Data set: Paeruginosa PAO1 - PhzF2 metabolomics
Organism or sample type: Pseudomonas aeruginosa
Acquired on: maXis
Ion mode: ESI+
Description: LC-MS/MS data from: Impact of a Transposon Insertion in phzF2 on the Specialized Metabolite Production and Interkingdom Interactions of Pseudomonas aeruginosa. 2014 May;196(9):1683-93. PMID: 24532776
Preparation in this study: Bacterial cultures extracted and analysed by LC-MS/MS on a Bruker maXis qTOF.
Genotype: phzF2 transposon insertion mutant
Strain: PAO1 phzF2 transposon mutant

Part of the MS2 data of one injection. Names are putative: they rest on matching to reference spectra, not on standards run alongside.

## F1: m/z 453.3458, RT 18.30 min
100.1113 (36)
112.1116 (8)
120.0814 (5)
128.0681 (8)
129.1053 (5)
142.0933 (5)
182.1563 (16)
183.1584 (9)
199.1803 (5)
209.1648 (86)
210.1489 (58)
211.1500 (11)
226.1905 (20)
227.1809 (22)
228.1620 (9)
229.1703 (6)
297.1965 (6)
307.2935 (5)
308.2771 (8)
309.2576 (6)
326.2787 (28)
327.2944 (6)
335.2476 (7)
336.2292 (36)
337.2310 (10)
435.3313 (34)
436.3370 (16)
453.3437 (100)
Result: Ion formula C24H45N4O4+; adduct and structure open. (p = 0.99).
Peaks: 100.1113: C6H14N+ | 112.1116: C7H14N+ | 120.0814: C8H10N+ | 199.1803: C11H23N2O+ | 209.1648: C12H21N2O+ | 210.1489: C12H20NO2+ | 226.1905: C12H24N3O+ | 228.1620: C15H20N2+• | 229.1703: C15H21N2+ | 335.2476: C23H31N2+ | 336.2292: C18H30N3O3+ | 435.3313: C24H43N4O3+ loss of H2O | 453.3437: C24H45N4O4+ precursor

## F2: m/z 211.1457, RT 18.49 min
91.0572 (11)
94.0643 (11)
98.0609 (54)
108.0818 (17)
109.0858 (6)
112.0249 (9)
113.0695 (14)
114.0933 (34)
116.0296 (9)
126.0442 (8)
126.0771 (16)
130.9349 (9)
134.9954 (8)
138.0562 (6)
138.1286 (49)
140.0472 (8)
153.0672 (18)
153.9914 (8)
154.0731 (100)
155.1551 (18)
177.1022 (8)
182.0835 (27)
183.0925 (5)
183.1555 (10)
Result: Cyclo(proline-leucine), CC(C)CC1NC(=O)C2CCCN2C1=O or a close isomer (C11H18N2O2, [M+H]+). Likely class: Carboxylic acids and derivatives. (p = 0.97).
Peaks: 94.0643: C6H8N+ | 98.0609: C5H8NO+ | 108.0818: C7H10N+ | 138.1286: C9H16N+ loss of C2H3NO2 | 154.0731: C7H10N2O2+• | 155.1551: C9H19N2+ loss of C2O2 | 177.1022: C10H13N2O+ loss of CH6O
Chance of each structure for C11H18N2O2 [M+H]+: 0.45 Cyclo(proline-leucine), CC(C)CC1NC(=O)C2CCCN2C1=O | 0.55 not listed

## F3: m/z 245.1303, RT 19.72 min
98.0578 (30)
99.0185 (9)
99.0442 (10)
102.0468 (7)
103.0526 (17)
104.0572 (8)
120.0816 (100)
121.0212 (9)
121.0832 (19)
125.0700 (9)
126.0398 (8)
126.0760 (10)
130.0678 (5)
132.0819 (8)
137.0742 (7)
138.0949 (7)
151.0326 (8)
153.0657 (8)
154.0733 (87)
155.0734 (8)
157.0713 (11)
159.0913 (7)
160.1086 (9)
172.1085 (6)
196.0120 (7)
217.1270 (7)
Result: Likely formula C14H16N2O2 ([M+H]+, ion C14H17N2O2+). Likely class: Carboxylic acids and derivatives. (p = 0.90).
Peaks: 99.0185: C3H3N2O2+ | 99.0442: C5H7O2+ | 120.0816: C8H10N+ | 153.0657: C7H9N2O2+ loss of C7H8 | 154.0733: C7H10N2O2+• | 159.0913: C10H11N2+ loss of C4H6O2
Chance of each structure: 0.28 cyclo(L-Phe-D-Pro), O=C1NC(Cc2ccccc2)C(=O)N2CCCC12 as [M+H]+ | 0.04 Prolylyphenylalanine, O=C(O)C(Cc1ccccc1)NC(=O)C1CCCN1 as [M+H-H2O]+ | 0.68 not listed

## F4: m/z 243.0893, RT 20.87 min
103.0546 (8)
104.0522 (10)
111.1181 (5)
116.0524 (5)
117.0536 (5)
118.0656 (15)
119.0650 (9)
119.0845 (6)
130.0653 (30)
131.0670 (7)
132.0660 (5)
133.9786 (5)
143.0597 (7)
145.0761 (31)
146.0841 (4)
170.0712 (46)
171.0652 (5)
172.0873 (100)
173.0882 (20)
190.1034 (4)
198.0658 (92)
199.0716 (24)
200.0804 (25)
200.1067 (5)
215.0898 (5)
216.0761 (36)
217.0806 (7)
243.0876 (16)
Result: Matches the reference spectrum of lumichrome. Formula C12H10N4O2, ion [M+H]+, structure Cc1cc2nc3nc(O)nc(O)c3nc2cc1C.
Peaks: 103.0546: C8H7+ | 118.0656: C8H8N+ | 130.0653: C9H8N+ | 145.0761: C9H9N2+ loss of C3H2N2O2 | 170.0712: C10H8N3+ loss of C2H3NO2 | 172.0873: C10H10N3+ loss of C2HNO2 | 198.0658: C11H8N3O+ loss of CH3NO | 216.0761: C11H10N3O2+ loss of HCN | 243.0876: C12H11N4O2+ precursor

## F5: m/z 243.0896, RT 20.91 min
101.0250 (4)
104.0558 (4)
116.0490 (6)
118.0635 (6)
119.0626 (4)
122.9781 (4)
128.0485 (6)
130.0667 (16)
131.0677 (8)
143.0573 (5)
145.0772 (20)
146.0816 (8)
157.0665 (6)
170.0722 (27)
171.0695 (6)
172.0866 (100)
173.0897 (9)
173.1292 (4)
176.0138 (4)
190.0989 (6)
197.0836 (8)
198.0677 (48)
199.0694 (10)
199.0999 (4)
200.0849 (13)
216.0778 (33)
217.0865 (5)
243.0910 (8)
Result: Neutral formula C12H10N4O2 ([M+H]+); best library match lumichrome, SMILES Cc1cc2nc3nc(O)nc(O)c3nc2cc1C. Compound class: Organoheterocyclic compounds > Pteridines and derivatives.
Peaks: 170.0722: C10H8N3+ loss of C2H3NO2 | 172.0866: C10H10N3+ loss of C2HNO2 | 216.0778: C11H10N3O2+ loss of HCN

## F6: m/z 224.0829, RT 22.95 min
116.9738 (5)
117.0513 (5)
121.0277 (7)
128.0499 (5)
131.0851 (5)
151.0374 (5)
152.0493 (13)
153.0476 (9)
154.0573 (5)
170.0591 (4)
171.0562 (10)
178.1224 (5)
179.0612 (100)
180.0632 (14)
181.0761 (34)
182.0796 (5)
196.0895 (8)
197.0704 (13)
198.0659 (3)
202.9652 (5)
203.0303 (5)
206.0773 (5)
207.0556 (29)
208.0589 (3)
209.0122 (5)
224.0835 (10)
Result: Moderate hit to phenazine-1-carboxamide, NC(=O)c1cccc2nc3ccccc3nc12; C13H9N3O as [M+H]+. The formula is firmer than the structure.
Peaks: 128.0499: C9H6N+ loss of C4H4N2O | 152.0493: C11H6N+ loss of C2H4N2O | 171.0562: C10H7N2O+ loss of C3H3N | 179.0612: C12H7N2+ loss of CH3NO | 197.0704: C12H9N2O+ loss of HCN | 207.0556: C13H7N2O+ loss of NH3 | 224.0835: C13H10N3O+ precursor

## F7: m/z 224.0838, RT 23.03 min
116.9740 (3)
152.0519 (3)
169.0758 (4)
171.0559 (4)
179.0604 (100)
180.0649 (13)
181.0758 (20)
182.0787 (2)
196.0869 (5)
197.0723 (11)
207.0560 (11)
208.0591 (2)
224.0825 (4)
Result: phenazine-1-carboxamide, NC(=O)c1cccc2nc3ccccc3nc12; C13H9N3O, [M+H]+. No standard was run. Likely class: Diazanaphthalenes. (p = 0.92).
Peaks: 179.0604: C12H7N2+ loss of CH3NO | 181.0758: C12H9N2+ loss of HNCO | 196.0869: C12H10N3+ loss of CO | 207.0560: C13H7N2O+ loss of NH3 | 224.0825: C13H10N3O+ precursor
Chance of each structure for C13H9N3O [M+H]+: 0.92 phenazine-1-carboxamide, NC(=O)c1cccc2nc3ccccc3nc12 | 0.08 not listed

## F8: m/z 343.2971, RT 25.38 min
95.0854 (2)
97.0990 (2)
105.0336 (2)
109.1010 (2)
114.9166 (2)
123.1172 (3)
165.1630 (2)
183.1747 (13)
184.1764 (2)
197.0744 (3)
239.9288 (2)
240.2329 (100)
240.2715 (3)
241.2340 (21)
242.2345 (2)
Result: Ion formula C19H39N2O3+; adduct and structure open. Likely class: Carboxylic acids and derivatives. (p = 1.00).
Peaks: 183.1747: C12H23O+ | 240.2329: C15H30NO+

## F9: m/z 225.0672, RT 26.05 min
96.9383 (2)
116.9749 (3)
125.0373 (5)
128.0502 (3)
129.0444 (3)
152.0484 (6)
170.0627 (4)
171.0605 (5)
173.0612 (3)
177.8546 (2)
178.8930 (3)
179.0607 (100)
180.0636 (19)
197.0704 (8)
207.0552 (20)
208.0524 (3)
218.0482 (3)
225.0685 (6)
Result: [M+H]+ of phenazine-1-carboxylic acid (C13H8N2O2); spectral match. O=C(O)c1cccc2nc3ccccc3nc12.
Peaks: 128.0502: C9H6N+ loss of C4H3NO2 | 129.0444: C8H5N2+ loss of C5H4O2 | 179.0607: C12H7N2+ loss of CH2O2 | 197.0704: C12H9N2O+ loss of CO | 207.0552: C13H7N2O+ loss of H2O | 225.0685: C13H9N2O2+ precursor

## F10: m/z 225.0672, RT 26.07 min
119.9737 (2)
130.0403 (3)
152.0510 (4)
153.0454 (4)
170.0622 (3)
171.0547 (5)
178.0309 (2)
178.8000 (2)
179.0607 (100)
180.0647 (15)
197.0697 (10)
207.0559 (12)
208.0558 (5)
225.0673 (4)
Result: Neutral formula C13H8N2O2 ([M+H]+); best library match phenazine-1-carboxylic acid, SMILES O=C(O)c1cccc2nc3ccccc3nc12.
Peaks: 171.0547: C10H7N2O+ loss of C3H2O | 179.0607: C12H7N2+ loss of CH2O2 | 207.0559: C13H7N2O+ loss of H2O | 225.0673: C13H9N2O2+ precursor

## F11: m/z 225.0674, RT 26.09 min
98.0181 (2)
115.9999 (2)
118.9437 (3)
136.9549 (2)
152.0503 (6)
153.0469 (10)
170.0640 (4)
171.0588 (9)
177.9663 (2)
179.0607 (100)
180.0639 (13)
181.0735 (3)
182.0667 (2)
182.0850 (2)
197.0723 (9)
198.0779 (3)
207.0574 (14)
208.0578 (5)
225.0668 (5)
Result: C13H8N2O2, seen as [M+H]+. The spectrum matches phenazine-1-carboxylic acid, n1c2ccccc2nc2c(C(=O)O)cccc12 (MSI level 2). Class: Organoheterocyclic compounds / Diazanaphthalenes.
Peaks: 152.0503: C11H6N+ loss of C2H3NO2 | 179.0607: C12H7N2+ loss of CH2O2 | 225.0668: C13H9N2O2+ precursor

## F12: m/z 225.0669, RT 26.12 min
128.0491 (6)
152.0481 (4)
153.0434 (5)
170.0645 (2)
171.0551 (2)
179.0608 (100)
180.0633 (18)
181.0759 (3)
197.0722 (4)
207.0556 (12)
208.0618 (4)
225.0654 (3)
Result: C13H8N2O2, seen as [M+H]+. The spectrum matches phenazine-1-carboxylic acid, c12ccccc1nc1c(C(=O)O)cccc1n2 (MSI level 2). Compound class: Diazanaphthalenes.
Peaks: 128.0491: C9H6N+ loss of C4H3NO2 | 171.0551: C10H7N2O+ loss of C3H2O | 179.0608: C12H7N2+ loss of CH2O2 | 181.0759: C12H9N2+ loss of CO2 | 207.0556: C13H7N2O+ loss of H2O | 225.0654: C13H9N2O2+ precursor
